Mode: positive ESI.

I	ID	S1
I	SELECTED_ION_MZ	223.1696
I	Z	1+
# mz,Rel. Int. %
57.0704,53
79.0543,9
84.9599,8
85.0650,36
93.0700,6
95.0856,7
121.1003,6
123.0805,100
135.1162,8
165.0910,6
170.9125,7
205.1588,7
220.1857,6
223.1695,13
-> Composition C14H23O2+; not identified further. It comes off at 4.7 min.
Assigned peaks: 223.1695 C14H23O2+ precursor; 205.1588 C14H21O+; 165.0910 C10H13O2+; 135.1162 C10H15+; 123.0805 C8H11O+; 121.1003 C9H13+; 95.0856 C7H11+; 93.0700 C7H9+; 85.0650 C5H9O+; 79.0543 C6H7+; 57.0704 C4H9+

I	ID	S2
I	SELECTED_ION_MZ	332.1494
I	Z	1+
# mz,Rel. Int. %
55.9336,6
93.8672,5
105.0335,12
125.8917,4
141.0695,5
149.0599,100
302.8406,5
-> Composition C18H22NO5+; not identified further. It comes off at 4.7 min.
Assigned peaks: 149.0599 C9H9O2+; 141.0695 C11H9+; 105.0335 C7H5O+

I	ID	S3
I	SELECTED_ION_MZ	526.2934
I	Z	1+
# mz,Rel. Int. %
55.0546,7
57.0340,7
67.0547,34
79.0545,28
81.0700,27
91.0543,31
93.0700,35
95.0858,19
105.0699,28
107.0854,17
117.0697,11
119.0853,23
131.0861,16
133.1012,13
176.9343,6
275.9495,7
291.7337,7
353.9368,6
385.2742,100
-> lysophosphatidylethanolamine; LPE 22:6; C27H44NO7P; [M+H]+. It comes off at 4.9 min.
Assigned peaks: 385.2742 C25H37O3+; 133.1012 C10H13+; 131.0861 C10H11+; 119.0853 C9H11+; 117.0697 C9H9+; 107.0854 C8H11+; 105.0699 C8H9+; 95.0858 C7H11+; 93.0700 C7H9+; 91.0543 C7H7+; 81.0700 C6H9+; 79.0545 C6H7+; 67.0547 C5H7+; 57.0340 C3H5O+; 55.0546 C4H7+

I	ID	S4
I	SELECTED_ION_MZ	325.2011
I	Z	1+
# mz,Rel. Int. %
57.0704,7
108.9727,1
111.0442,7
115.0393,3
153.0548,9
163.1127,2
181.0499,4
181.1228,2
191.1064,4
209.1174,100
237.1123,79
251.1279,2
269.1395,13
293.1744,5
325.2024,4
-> Best ion formula, uncertain: C18H29O5+. It comes off at 4.9 min.
Assigned peaks: 325.2024 C18H29O5+ precursor; 293.1744 C17H25O4+; 269.1395 C14H21O5+; 237.1123 C13H17O4+; 209.1174 C12H17O3+; 181.0499 C9H9O4+; 153.0548 C8H9O3+; 111.0442 C6H7O2+; 57.0704 C4H9+

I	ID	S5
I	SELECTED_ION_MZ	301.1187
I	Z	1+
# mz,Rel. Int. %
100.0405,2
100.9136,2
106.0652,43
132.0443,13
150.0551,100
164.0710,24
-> Composition C16H17N2O4+; not identified further. Class: Benzene and substituted derivatives. It comes off at 4.9 min.
Assigned peaks: 164.0710 C9H10NO2+; 150.0551 C8H8NO2+; 132.0443 C8H6NO+; 106.0652 C7H8N+

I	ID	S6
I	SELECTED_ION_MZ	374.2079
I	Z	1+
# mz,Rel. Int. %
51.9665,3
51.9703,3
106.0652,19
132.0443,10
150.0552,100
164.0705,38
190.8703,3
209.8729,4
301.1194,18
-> C20H28N3O4+; most likely C20H24N2O4 as [M+NH4]+. No structure assigned. Class: Benzene and substituted derivatives. It comes off at 4.9 min.
Ranked candidates for C20H24N2O4 [M+NH4]+: COC(=O)Nc1ccc(Cc2ccc(NC(=O)OC(C)(C)C)cc2)cc1 (in silico) (10%); CCCCOC(=O)Nc1ccc(Cc2ccc(NC(=O)OC)cc2)cc1 (5%); something else (85%)
Assigned peaks: 301.1194 C16H17N2O4+; 164.0705 C9H10NO2+; 150.0552 C8H8NO2+; 132.0443 C8H6NO+; 106.0652 C7H8N+

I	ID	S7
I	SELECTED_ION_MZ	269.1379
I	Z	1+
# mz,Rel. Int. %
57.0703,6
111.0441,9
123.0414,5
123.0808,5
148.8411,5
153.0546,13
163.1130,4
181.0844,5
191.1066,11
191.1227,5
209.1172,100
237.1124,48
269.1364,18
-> C14H21O5+; most likely C14H20O5 as [M+H]+. No structure assigned. It comes off at 4.9 min.
Ranked candidates for C14H20O5 [M+H]+: methyl 5-(4,4-dimethyl-2,6-dioxocyclohexyl)-5-oxopentanoate, COC(=O)CCCC(=O)C1C(=O)CC(C)(C)CC1=O (17%); COC(=O)CC1CCOC(=O)C12CC(C)(C)CC2=O (12%); COC(=O)CCC(O)=C1C(=O)CC(C)(C)C(C)C1=O (in silico) (4%); something else (67%)
Assigned peaks: 269.1364 C14H21O5+ precursor; 237.1124 C13H17O4+; 209.1172 C12H17O3+; 191.1066 C12H15O2+; 153.0546 C8H9O3+; 123.0808 C8H11O+; 111.0441 C6H7O2+; 57.0703 C4H9+

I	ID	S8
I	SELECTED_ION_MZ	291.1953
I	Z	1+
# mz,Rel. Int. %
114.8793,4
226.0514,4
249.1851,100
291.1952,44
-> Composition C18H27O3+; not identified further. It comes off at 5.0 min.
Ranked candidates for C18H26O3 [M+H]+: COc1cc(C)c(OC(C)=O)c2c1C(C)CCC2C(C)C (12%); something else (88%)
Assigned peaks: 291.1952 C18H27O3+ precursor; 249.1851 C16H25O2+

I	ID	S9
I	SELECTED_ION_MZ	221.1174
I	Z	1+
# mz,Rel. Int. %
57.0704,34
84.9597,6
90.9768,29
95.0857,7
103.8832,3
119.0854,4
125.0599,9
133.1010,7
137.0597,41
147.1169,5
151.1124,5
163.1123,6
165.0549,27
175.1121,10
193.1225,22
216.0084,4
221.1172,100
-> Composition C13H17O3+; not identified further. It comes off at 5.0 min.
Assigned peaks: 221.1172 C13H17O3+ precursor; 193.1225 C12H17O2+; 175.1121 C12H15O+; 165.0549 C9H9O3+; 163.1123 C11H15O+; 151.1124 C10H15O+; 147.1169 C11H15+; 137.0597 C8H9O2+; 133.1010 C10H13+; 125.0599 C7H9O2+; 119.0854 C9H11+; 95.0857 C7H11+; 57.0704 C4H9+

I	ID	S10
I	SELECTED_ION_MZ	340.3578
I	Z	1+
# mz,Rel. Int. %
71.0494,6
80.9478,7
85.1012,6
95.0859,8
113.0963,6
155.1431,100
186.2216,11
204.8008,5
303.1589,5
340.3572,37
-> Composition C22H46NO+; not identified further. It comes off at 5.1 min.
Assigned peaks: 340.3572 C22H46NO+ precursor; 186.2216 C12H28N+; 155.1431 C10H19O+; 113.0963 C7H13O+; 95.0859 C7H11+; 85.1012 C6H13+; 71.0494 C4H7O+

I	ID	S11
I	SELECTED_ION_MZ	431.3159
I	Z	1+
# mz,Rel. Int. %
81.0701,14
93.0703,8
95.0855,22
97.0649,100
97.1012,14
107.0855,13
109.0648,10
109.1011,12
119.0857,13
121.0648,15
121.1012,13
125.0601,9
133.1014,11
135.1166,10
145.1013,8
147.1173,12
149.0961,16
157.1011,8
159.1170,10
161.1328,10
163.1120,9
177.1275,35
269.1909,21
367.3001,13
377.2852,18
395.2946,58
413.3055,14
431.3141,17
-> CC(CCCC(C)C1CCC2C3C(O)CC4=CC(=O)CCC4(C)C3CCC12C)C(=O)O; C27H42O4, [M+H]+. No standard was run. Class: Steroids and steroid derivatives. It comes off at 5.1 min.
Ranked candidates for C27H42O4 [M+H]+: CC(CCCC(C)C1CCC2C3C(O)CC4=CC(=O)CCC4(C)C3CCC12C)C(=O)O (95%); something else (5%)
Assigned peaks: 431.3141 C27H43O4+ precursor; 413.3055 C27H41O3+; 395.2946 C27H39O2+; 377.2852 C27H37O+; 367.3001 C26H39O+; 269.1909 C19H25O+; 177.1275 C12H17O+; 163.1120 C11H15O+; 161.1328 C12H17+; 159.1170 C12H15+; 157.1011 C12H13+; 149.0961 C10H13O+; 147.1173 C11H15+; 145.1013 C11H13+; 135.1166 C10H15+; 133.1014 C10H13+; 125.0601 C7H9O2+; 121.1012 C9H13+; 121.0648 C8H9O+; 119.0857 C9H11+; 109.1011 C8H13+; 109.0648 C7H9O+; 107.0855 C8H11+; 97.1012 C7H13+; 97.0649 C6H9O+; 95.0855 C7H11+; 93.0703 C7H9+; 81.0701 C6H9+

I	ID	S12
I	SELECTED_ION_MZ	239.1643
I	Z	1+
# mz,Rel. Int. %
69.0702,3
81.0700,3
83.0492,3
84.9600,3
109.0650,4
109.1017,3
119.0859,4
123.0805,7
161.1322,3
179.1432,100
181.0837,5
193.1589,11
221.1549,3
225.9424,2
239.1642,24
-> Composition C14H23O3+; not identified further. It comes off at 5.1 min.
Assigned peaks: 239.1642 C14H23O3+ precursor; 193.1589 C13H21O+; 179.1432 C12H19O+; 123.0805 C8H11O+; 119.0859 C9H11+; 109.0650 C7H9O+

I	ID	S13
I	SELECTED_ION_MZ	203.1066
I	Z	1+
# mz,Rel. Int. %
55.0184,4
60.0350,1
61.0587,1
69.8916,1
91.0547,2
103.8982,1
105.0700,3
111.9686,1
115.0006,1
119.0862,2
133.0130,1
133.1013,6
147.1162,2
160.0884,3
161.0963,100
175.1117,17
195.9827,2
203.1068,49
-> Composition C13H15O2+; not identified further. It comes off at 5.2 min.
Assigned peaks: 203.1068 C13H15O2+ precursor; 175.1117 C12H15O+; 161.0963 C11H13O+; 133.1013 C10H13+; 55.0184 C3H3O+

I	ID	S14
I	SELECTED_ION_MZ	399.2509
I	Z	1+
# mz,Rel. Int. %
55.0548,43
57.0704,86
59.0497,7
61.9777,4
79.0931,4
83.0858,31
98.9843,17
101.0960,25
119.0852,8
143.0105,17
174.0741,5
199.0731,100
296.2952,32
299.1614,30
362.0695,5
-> Composition C18H40O7P+; not identified further. Class: Organic phosphoric acids and derivatives. It comes off at 5.3 min.
Assigned peaks: 299.1614 C12H28O6P+; 199.0731 C6H16O5P+; 143.0105 C2H8O5P+; 119.0852 C9H11+; 101.0960 C6H13O+; 98.9843 H4O4P+; 83.0858 C6H11+; 59.0497 C3H7O+; 57.0704 C4H9+; 55.0548 C4H7+

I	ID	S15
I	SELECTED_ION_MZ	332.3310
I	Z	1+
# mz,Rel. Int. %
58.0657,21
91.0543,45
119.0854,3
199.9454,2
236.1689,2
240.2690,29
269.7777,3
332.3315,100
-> [M]+ of C23H42N: Benzyl-dimethyl-tetradecylammonium, CCCCCCCCCCCCCC[N+](C)(C)Cc1ccccc1, or an isomer much like it. Class: Benzene and substituted derivatives. It comes off at 5.4 min.
Ranked candidates for C23H42N [M]+: Benzyl-dimethyl-tetradecylammonium, CCCCCCCCCCCCCC[N+](C)(C)Cc1ccccc1 (96%); something else (4%)
Assigned peaks: 332.3315 C23H42N+ precursor; 240.2690 C16H34N+; 119.0854 C9H11+; 91.0543 C7H7+; 58.0657 C3H8N+

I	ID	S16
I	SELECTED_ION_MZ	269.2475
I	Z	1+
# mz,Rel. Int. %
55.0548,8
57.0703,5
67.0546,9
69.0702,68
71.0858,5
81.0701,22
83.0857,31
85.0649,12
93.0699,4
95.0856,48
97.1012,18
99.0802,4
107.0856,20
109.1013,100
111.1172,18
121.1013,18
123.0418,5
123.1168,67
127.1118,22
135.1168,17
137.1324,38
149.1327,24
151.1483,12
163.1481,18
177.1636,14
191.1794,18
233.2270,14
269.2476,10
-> C17H33O2+; most likely C17H32O2 as [M+H]+. No structure assigned. It comes off at 5.4 min.
Ranked candidates for C17H32O2 [M+H]+: CC(O)CC1C(C)(O)CCC2C(C)(C)CCCC21C (16%); something else (84%)
Assigned peaks: 269.2476 C17H33O2+ precursor; 233.2270 C17H29+; 191.1794 C14H23+; 151.1483 C11H19+; 137.1324 C10H17+; 135.1168 C10H15+; 127.1118 C8H15O+; 123.1168 C9H15+; 121.1013 C9H13+; 111.1172 C8H15+; 109.1013 C8H13+; 107.0856 C8H11+; 99.0802 C6H11O+; 97.1012 C7H13+; 95.0856 C7H11+; 85.0649 C5H9O+; 83.0857 C6H11+; 81.0701 C6H9+; 71.0858 C5H11+; 69.0702 C5H9+; 67.0546 C5H7+; 57.0703 C4H9+; 55.0548 C4H7+

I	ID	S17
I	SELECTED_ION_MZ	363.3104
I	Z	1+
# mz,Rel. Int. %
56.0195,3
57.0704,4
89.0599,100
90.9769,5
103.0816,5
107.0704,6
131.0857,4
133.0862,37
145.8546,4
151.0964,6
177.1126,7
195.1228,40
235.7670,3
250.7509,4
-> C20H43O5+; most likely C20H42O5 as [M+H]+. No structure assigned. Class: Organooxygen compounds. It comes off at 5.7 min.
Ranked candidates for C20H42O5 [M+H]+: 3,6,9,12-Tetraoxatetracosan-1-ol, CCCCCCCCCCCCOCCOCCOCCOCCO (30%); 2-[2-[2-(2-dodecan-2-yloxyethoxy)ethoxy]ethoxy]ethanol, CCCCCCCCCCC(C)OCCOCCOCCOCCO (8%); something else (62%)
Assigned peaks: 195.1228 C8H19O5+; 151.0964 C6H15O4+; 107.0704 C4H11O3+

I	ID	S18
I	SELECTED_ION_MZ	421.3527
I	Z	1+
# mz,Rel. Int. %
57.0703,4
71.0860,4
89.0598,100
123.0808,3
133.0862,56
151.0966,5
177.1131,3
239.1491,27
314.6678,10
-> C23H49O6+; most likely C23H48O6 as [M+H]+. No structure assigned. Class: Organooxygen compounds. It comes off at 6.0 min.
Ranked candidates for C23H48O6 [M+H]+: 2-[2-[2-[2-(2-tridecoxyethoxy)ethoxy]ethoxy]ethoxy]ethanol, CCCCCCCCCCCCCOCCOCCOCCOCCOCCO (16%); CCCCCCCCCCCC(C)OCCOCCOCCOCCOCCO (in silico) (8%); something else (76%)
Assigned peaks: 239.1491 C10H23O6+; 151.0966 C6H15O4+; 71.0860 C5H11+

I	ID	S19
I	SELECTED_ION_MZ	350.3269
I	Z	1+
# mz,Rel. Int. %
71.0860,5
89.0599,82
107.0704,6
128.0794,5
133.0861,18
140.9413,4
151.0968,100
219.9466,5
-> C19H44NO4+; most likely C19H40O4 as [M+NH4]+. No structure assigned. Class: Organooxygen compounds. It comes off at 6.0 min.
Ranked candidates for C19H40O4 [M+NH4]+: 2-[2-(2-tridecoxyethoxy)ethoxy]ethanol, CCCCCCCCCCCCCOCCOCCOCCO (50%); 2-[2-(2-tridecan-2-yloxyethoxy)ethoxy]ethanol, CCCCCCCCCCCC(C)OCCOCCOCCO (9%); something else (41%)
Assigned peaks: 151.0968 C6H15O4+; 107.0704 C4H11O3+; 71.0860 C5H11+

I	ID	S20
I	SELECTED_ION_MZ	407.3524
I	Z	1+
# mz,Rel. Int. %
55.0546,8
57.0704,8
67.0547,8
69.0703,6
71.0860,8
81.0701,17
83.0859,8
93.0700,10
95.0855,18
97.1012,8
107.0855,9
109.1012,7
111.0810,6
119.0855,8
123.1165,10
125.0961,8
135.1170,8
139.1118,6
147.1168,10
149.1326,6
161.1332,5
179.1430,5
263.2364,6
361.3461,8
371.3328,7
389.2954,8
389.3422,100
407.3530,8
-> Composition C26H47O3+; not identified further. It comes off at 6.1 min.
Assigned peaks: 407.3530 C26H47O3+ precursor; 389.3422 C26H45O2+; 361.3461 C25H45O+; 263.2364 C18H31O+; 179.1430 C12H19O+; 161.1332 C12H17+; 149.1326 C11H17+; 147.1168 C11H15+; 139.1118 C9H15O+; 135.1170 C10H15+; 125.0961 C8H13O+; 123.1165 C9H15+; 119.0855 C9H11+; 111.0810 C7H11O+; 109.1012 C8H13+; 107.0855 C8H11+; 97.1012 C7H13+; 95.0855 C7H11+; 93.0700 C7H9+; 83.0859 C6H11+; 81.0701 C6H9+; 71.0860 C5H11+; 69.0703 C5H9+; 67.0547 C5H7+; 57.0704 C4H9+; 55.0546 C4H7+

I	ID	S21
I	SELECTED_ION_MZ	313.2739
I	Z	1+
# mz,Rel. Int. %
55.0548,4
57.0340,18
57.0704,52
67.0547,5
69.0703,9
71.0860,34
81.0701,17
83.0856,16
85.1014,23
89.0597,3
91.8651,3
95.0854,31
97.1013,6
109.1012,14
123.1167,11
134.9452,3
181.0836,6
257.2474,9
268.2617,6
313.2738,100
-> Composition C19H37O3+; not identified further. Class: Glycerolipids. It comes off at 6.2 min.
Assigned peaks: 313.2738 C19H37O3+ precursor; 257.2474 C16H33O2+; 123.1167 C9H15+; 109.1012 C8H13+; 97.1013 C7H13+; 95.0854 C7H11+; 85.1014 C6H13+; 83.0856 C6H11+; 81.0701 C6H9+; 71.0860 C5H11+; 69.0703 C5H9+; 67.0547 C5H7+; 57.0704 C4H9+; 57.0340 C3H5O+; 55.0548 C4H7+

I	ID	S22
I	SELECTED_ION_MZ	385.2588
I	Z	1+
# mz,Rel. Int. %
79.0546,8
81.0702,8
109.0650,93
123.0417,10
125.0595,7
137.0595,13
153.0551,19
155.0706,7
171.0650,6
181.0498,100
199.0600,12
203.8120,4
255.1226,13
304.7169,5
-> C21H37O6+; most likely C21H36O6 as [M+H]+. No structure assigned. It comes off at 6.2 min.
Ranked candidates for C21H36O6 [M+H]+: tributyl cyclohexane-1,2,3-tricarboxylate, CCCCOC(=O)C1CCCC(C(=O)OCCCC)C1C(=O)OCCCC (22%); tributyl cyclohexane-1,2,4-tricarboxylate, CCCCOC(=O)C1CCC(C(=O)OCCCC)C(C(=O)OCCCC)C1 (15%); tris(2-methylpropyl) cyclohexane-1,2,3-tricarboxylate, CC(C)COC(=O)C1CCCC(C(=O)OCC(C)C)C1C(=O)OCC(C)C (9%); tributyl cyclohexane-1,3,5-tricarboxylate, CCCCOC(=O)C1CC(C(=O)OCCCC)CC(C(=O)OCCCC)C1 (6%); tris(2-methylpropyl) cyclohexane-1,2,4-tricarboxylate, CC(C)COC(=O)C1CCC(C(=O)OCC(C)C)C(C(=O)OCC(C)C)C1 (6%); something else (42%)
Assigned peaks: 255.1226 C13H19O5+; 199.0600 C9H11O5+; 181.0498 C9H9O4+; 171.0650 C8H11O4+; 155.0706 C8H11O3+; 153.0551 C8H9O3+; 137.0595 C8H9O2+; 125.0595 C7H9O2+; 109.0650 C7H9O+; 81.0702 C6H9+; 79.0546 C6H7+

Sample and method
Sample origin: Homo sapiens
Instrument: Q Exactive
Study design: Untargeted LC-MS/MS profiling of plasma from patients with osteoarthritis. The runs are individual patient samples together with pooled QC and blanks, with no comparison groups.
Run details: material: plasma; clinical group: osteoarthritis
Title: 05122022 Osteoarthritis plasma
Tags: plasma, arthritis
